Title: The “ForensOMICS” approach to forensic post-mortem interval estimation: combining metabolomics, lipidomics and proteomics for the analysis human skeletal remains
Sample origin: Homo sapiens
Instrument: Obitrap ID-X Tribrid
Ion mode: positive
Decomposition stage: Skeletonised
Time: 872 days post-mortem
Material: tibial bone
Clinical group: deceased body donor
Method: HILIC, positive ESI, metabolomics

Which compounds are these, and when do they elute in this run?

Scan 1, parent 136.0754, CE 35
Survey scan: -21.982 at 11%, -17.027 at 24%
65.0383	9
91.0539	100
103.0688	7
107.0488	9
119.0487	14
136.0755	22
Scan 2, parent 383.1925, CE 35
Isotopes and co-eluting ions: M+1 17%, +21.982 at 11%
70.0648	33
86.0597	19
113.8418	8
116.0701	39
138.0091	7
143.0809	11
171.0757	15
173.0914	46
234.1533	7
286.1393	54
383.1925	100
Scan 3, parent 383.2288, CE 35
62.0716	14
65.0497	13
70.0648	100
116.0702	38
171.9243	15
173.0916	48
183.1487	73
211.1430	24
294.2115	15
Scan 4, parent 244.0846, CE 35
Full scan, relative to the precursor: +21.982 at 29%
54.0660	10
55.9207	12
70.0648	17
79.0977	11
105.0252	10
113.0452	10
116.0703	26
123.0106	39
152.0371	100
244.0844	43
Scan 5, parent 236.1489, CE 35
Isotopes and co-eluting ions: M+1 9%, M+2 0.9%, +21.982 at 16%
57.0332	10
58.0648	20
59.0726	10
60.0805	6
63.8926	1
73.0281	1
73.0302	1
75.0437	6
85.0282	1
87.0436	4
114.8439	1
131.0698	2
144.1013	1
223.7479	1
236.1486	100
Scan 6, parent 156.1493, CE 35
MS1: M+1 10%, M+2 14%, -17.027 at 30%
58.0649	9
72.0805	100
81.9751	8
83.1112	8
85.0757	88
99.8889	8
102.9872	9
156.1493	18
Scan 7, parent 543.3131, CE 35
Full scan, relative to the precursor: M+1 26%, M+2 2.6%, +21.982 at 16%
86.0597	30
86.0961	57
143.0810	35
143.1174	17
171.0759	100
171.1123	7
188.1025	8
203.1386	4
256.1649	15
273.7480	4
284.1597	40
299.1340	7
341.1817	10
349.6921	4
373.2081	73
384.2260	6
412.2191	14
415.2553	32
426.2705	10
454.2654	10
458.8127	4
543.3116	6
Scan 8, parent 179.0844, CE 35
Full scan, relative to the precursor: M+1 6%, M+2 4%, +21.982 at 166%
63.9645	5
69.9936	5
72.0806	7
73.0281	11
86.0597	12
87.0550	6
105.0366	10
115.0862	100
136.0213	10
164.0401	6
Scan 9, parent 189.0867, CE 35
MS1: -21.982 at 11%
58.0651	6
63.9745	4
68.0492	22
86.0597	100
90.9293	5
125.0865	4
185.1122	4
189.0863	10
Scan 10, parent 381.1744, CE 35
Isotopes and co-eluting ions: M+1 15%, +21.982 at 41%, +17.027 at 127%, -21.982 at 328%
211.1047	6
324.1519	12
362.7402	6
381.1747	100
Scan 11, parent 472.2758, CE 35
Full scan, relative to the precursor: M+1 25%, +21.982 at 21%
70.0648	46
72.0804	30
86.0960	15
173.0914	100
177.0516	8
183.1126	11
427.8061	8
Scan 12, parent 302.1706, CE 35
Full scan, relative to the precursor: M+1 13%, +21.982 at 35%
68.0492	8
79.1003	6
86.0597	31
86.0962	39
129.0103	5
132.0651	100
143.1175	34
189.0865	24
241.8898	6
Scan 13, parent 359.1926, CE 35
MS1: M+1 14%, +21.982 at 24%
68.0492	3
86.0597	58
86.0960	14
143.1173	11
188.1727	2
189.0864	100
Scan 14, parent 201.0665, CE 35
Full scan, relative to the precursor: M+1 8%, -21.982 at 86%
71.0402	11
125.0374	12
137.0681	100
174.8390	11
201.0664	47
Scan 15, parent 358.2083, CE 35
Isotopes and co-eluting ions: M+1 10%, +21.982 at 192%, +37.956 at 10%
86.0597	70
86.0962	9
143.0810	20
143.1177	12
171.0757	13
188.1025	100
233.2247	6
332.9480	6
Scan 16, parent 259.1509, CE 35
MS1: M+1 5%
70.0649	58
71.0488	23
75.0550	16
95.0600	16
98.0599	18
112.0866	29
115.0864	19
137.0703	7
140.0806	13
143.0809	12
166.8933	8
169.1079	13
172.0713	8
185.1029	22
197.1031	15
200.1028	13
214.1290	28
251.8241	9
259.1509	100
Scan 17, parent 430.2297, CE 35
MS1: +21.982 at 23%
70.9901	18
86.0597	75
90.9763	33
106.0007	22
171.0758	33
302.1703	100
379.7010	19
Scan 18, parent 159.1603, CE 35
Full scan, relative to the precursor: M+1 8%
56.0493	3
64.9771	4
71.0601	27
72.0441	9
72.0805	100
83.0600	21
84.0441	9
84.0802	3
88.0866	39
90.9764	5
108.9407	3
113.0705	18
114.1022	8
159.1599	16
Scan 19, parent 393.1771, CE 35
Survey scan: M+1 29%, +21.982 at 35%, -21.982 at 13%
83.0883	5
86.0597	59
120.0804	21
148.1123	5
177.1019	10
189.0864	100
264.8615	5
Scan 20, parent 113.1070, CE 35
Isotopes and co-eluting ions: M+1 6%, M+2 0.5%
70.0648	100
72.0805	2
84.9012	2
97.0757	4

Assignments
1 (136.0754): Composition C8H10NO+; not identified further. Possibly formed in the source. Retention time: 9.22 min.
Fragment ions: 136.0755 C8H10NO+ (precursor); 119.0487 C8H7O+ (loss of NH3); 107.0488 C7H7O+ (loss of CH3N); 91.0539 C7H7+ (loss of CH3NO); 65.0383 C5H5+ (loss of C3H5NO)
2 (383.1925): Likely formula C17H26N4O6 ([M+H]+, ion C17H27N4O6+). Retention time: 10.34 min.
Ranked candidates for C17H26N4O6 [M+H]+: O=C(O)C1CCCN1C(=O)CNC(=O)C1CC(O)CN1C(=O)C1CCCN1 (in silico) 0.20; other 0.80
Fragment ions: 383.1925 C17H27N4O6+ (precursor); 286.1393 C12H20N3O5+ (loss of C5H7NO); 173.0914 C7H13N2O3+; 171.0757 C7H11N2O3+; 143.0809 C6H11N2O2+; 116.0701 C5H10NO2+; 86.0597 C4H8NO+; 70.0648 C4H8N+
3 (383.2288): Likely formula C18H30N4O5 ([M+H]+, ion C18H31N4O5+). Retention time: 8.75 min.
Ranked candidates for C18H30N4O5 [M+H]+: CCC(C)C(NC(=O)C1CCCN1)C(=O)NCC(=O)N1CCCC1C(=O)O (in silico) 0.07; CC(C)CC(NC(=O)C1CCCN1)C(=O)NCC(=O)N1CCCC1C(=O)O (in silico) 0.06; other 0.87
Fragment ions: 211.1430 C11H19N2O2+; 183.1487 C10H19N2O+; 173.0916 C7H13N2O3+; 116.0702 C5H10NO2+; 70.0648 C4H8N+
4 (244.0846): Likely formula C7H17NO6S ([M+H]+, ion C7H18NO6S+). Retention time: 10.26 min.
Ranked candidates for C7H17NO6S [M+H]+: N-[tris(hydroxymethyl)methyl]-3-aminopropanesulfonic acid, O=S(=O)(O)CCCNC(CO)(CO)CO 0.32; O=S(=O)(O)CCCNCC(O)C(O)CO (in silico) 0.07; other 0.61
Fragment ions: 244.0844 C7H18NO6S+ (precursor); 152.0371 C4H10NO3S+ (loss of C3H8O3); 123.0106 C3H7O3S+; 116.0703 C5H10NO2+; 70.0648 C4H8N+
5 (236.1489): Composition C10H22NO5+; not identified further. Retention time: 9.56 min.
Fragment ions: 236.1486 C10H22NO5+ (precursor); 144.1013 C7H14NO2+ (loss of C3H8O3); 131.0698 C6H11O3+; 87.0436 C4H7O2+; 85.0282 C4H5O2+; 75.0437 C3H7O2+; 73.0281 C3H5O2+; 60.0805 C3H10N+; 58.0648 C3H8N+; 57.0332 C3H5O+
6 (156.1493): Likely formula C8H17N3 ([M+H]+, ion C8H18N3+). Retention time: 10.46 min.
Fragment ions: 156.1493 C8H18N3+ (precursor); 85.0757 C4H9N2+ (loss of C4H9N); 72.0805 C4H10N+ (loss of C4H8N2); 58.0649 C3H8N+ (loss of C5H10N2)
7 (543.3131): Likely formula C24H42N6O8 ([M+H]+, ion C24H43N6O8+). Retention time: 8.88 min.
Fragment ions: 543.3116 C24H43N6O8+ (precursor); 426.2705 C20H36N5O5+; 384.2260 C22H30N3O3+; 373.2081 C18H31NO7+•; 299.1340 C12H19N4O5+; 284.1597 C13H22N3O4+; 256.1649 C12H22N3O3+; 203.1386 C9H19N2O3+; 188.1025 C7H14N3O3+; 171.1123 C8H15N2O2+; 171.0759 C7H11N2O3+; 143.1174 C7H15N2O+; 143.0810 C6H11N2O2+; 86.0961 C5H12N+; 86.0597 C4H8NO+
8 (179.0844): Likely formula C6H14N2O2S ([M+H]+, ion C6H15N2O2S+). Retention time: 9.68 min.
Ranked candidates for C6H14N2O2S [M+H]+: 2-amino-N-(3-methylsulfinylpropyl)acetamide, CS(=O)CCCNC(=O)CN 0.32; other 0.68
Fragment ions: 115.0862 C5H11N2O+ (loss of CH4OS); 105.0366 C4H9OS+ (loss of C2H6N2O); 87.0550 C3H7N2O+ (loss of C3H8OS); 86.0597 C4H8NO+ (loss of C2H7NOS); 73.0281 C3H5O2+; 72.0806 C4H10N+
9 (189.0867): Likely formula C7H12N2O4 ([M+H]+, ion C7H13N2O4+). Retention time: 10.47 min.
Ranked candidates for C7H12N2O4 [M+H]+: O=C(O)CNC(=O)C1CC(O)CN1 0.46; other 0.54
Fragment ions: 189.0863 C7H13N2O4+ (precursor); 86.0597 C4H8NO+; 68.0492 C4H6N+; 58.0651 C3H8N+
10 (381.1744): Likely formula C15H26N4O6 ([M+Na]+, ion C15H26N4NaO6+). This ion alone may not settle the call. Retention time: 9.98 min.
Fragment ions: 381.1747 C15H26N4NaO6+ (precursor); 324.1519 C13H23N3NaO5+ (loss of C2H3NO); 211.1047 C8H16N2NaO3+
11 (472.2758): Likely formula C21H37N5O7 ([M+H]+, ion C21H38N5O7+). Retention time: 9.43 min.
Ranked candidates for C21H37N5O7 [M+H]+: CC(C)C(NC(=O)C(N)C(C)O)C(=O)NC(C(=O)N1CCCC1C(=O)NCC(=O)O)C(C)C 0.06; CC(C)C(N)C(=O)NC(C(=O)NC(C(=O)N1CCCC1C(=O)NCC(=O)O)C(C)C)C(C)O (in silico) 0.05; CCC(C)C(N)C(=O)NC(CO)C(=O)NC(C(=O)N1CCCC1C(=O)NCC(=O)O)C(C)C (in silico) 0.04; other 0.85
Fragment ions: 183.1126 C9H15N2O2+; 173.0914 C7H13N2O3+; 86.0960 C5H12N+; 72.0804 C4H10N+; 70.0648 C4H8N+
12 (302.1706): Likely formula C13H23N3O5 ([M+H]+, ion C13H24N3O5+). Retention time: 9.61 min.
Ranked candidates for C13H23N3O5 [M+H]+: CCC(C)C(N)C(=O)NCC(=O)N1CC(O)CC1C(=O)O (in silico) 0.07; CC(C)CC(N)C(=O)NCC(=O)N1CC(O)CC1C(=O)O (in silico) 0.07; other 0.86
Fragment ions: 189.0865 C7H13N2O4+; 143.1175 C7H15N2O+; 132.0651 C5H10NO3+; 86.0962 C5H12N+; 86.0597 C4H8NO+; 68.0492 C4H6N+
13 (359.1926): Likely formula C15H26N4O6 ([M+H]+, ion C15H27N4O6+). Retention time: 10.01 min.
Ranked candidates for C15H26N4O6 [M+H]+: CC(C)CC(NC(=O)CN)C(=O)N1CC(O)CC1C(=O)NCC(=O)O (in silico) 0.10; CCC(C)C(NC(=O)CN)C(=O)N1CC(O)CC1C(=O)NCC(=O)O (in silico) 0.04; other 0.86
Fragment ions: 189.0864 C7H13N2O4+; 143.1173 C7H15N2O+; 86.0960 C5H12N+; 86.0597 C4H8NO+
14 (201.0665): Likely formula C6H14N2O2S ([M+Na]+, ion C6H14N2NaO2S+). This ion alone may not settle the call. Retention time: 9.67 min.
Fragment ions: 201.0664 C6H14N2NaO2S+ (precursor); 137.0681 C5H10N2NaO+ (loss of CH4OS); 125.0374 C2H9N2O2S+ (loss of C4H5Na)
15 (358.2083): Likely formula C15H27N5O5 ([M+H]+, ion C15H28N5O5+). Class: Carboxylic acids and derivatives. Retention time: 9.59 min.
Ranked candidates for C15H27N5O5 [M+H]+: CC(C)CC(NC(=O)CN)C(=O)N1CC(O)CC1C(=O)NCC(N)=O (in silico) 0.13; other 0.87
Fragment ions: 188.1025 C7H14N3O3+; 171.0757 C7H11N2O3+; 143.1177 C7H15N2O+; 143.0810 C6H11N2O2+; 86.0962 C5H12N+; 86.0597 C4H8NO+
16 (259.1509): Likely formula C9H18N6O3 ([M+H]+, ion C9H19N6O3+). Retention time: 9.72 min.
Ranked candidates for C9H18N6O3 [M+H]+: NC(=O)C(CCCN=C(N)N)NC(=O)CNC=O 0.16; NC(=O)CNC(=O)C(CCCN=C(N)N)NC=O (in silico) 0.14; NCC(=O)NC(CCCN=C(N)N)C(=O)NC=O (in silico) 0.03; other 0.67
Fragment ions: 259.1509 C9H19N6O3+ (precursor); 214.1290 C8H16N5O2+ (loss of CH3NO); 200.1028 C8H14N3O3+ (loss of CH5N3); 197.1031 C8H13N4O2+ (loss of CH6N2O); 185.1029 C7H13N4O2+ (loss of C2H6N2O); 172.0713 C6H10N3O3+ (loss of C3H9N3); 169.1079 C7H13N4O+ (loss of C2H6N2O2); 143.0809 C6H11N2O2+; 140.0806 C6H10N3O+; 137.0703 C7H9N2O+; 115.0864 C5H11N2O+; 112.0866 C5H10N3+; 98.0599 C5H8NO+; 95.0600 C5H7N2+; 75.0550 C2H7N2O+; 71.0488 C4H7O+; 70.0649 C4H8N+
17 (430.2297): Likely formula C18H31N5O7 ([M+H]+, ion C18H32N5O7+). Retention time: 9.88 min.
Fragment ions: 302.1703 C13H24N3O5+; 171.0758 C7H11N2O3+; 86.0597 C4H8NO+
18 (159.1603): Likely formula C7H18N4 ([M+H]+, ion C7H19N4+). Retention time: 10.19 min.
Ranked candidates for C7H18N4 [M+H]+: CN(C)C(=N)NCCCCN (in silico) 0.20; CCNC(=N)NCCCCN 0.07; other 0.73
Fragment ions: 159.1599 C7H19N4+ (precursor); 114.1022 C5H12N3+ (loss of C2H7N); 88.0866 C3H10N3+ (loss of C4H9N); 83.0600 C4H7N2+ (loss of C3H12N2); 72.0805 C4H10N+ (loss of C3H9N3); 71.0601 C3H7N2+ (loss of C4H12N2)
19 (393.1771): Likely formula C18H24N4O6 ([M+H]+, ion C18H25N4O6+). Retention time: 9.92 min.
Ranked candidates for C18H24N4O6 [M+H]+: NC(Cc1ccccc1)C(=O)NCC(=O)N1CC(O)CC1C(=O)NCC(=O)O (in silico) 0.19; NCC(=O)NC(Cc1ccccc1)C(=O)N1CC(O)CC1C(=O)NCC(=O)O (in silico) 0.03; other 0.78
Fragment ions: 189.0864 C7H13N2O4+; 177.1019 C10H13N2O+; 148.1123 C10H14N+; 120.0804 C8H10N+; 86.0597 C4H8NO+
20 (113.1070): Likely formula C6H12N2 ([M+H]+, ion C6H13N2+). Retention time: 8.72 min.
Ranked candidates for C6H12N2 [M+H]+: 2,4,5-trimethyl-2,3-dihydro-1H-imidazole, CC1=C(C)NC(C)N1 0.17; 5,6-dimethyl-1,2,3,6-tetrahydropyrazine, CC1=NCCNC1C 0.03; other 0.80
Fragment ions: 97.0757 C5H9N2+ (loss of CH4); 70.0648 C4H8N+ (loss of C2H5N)
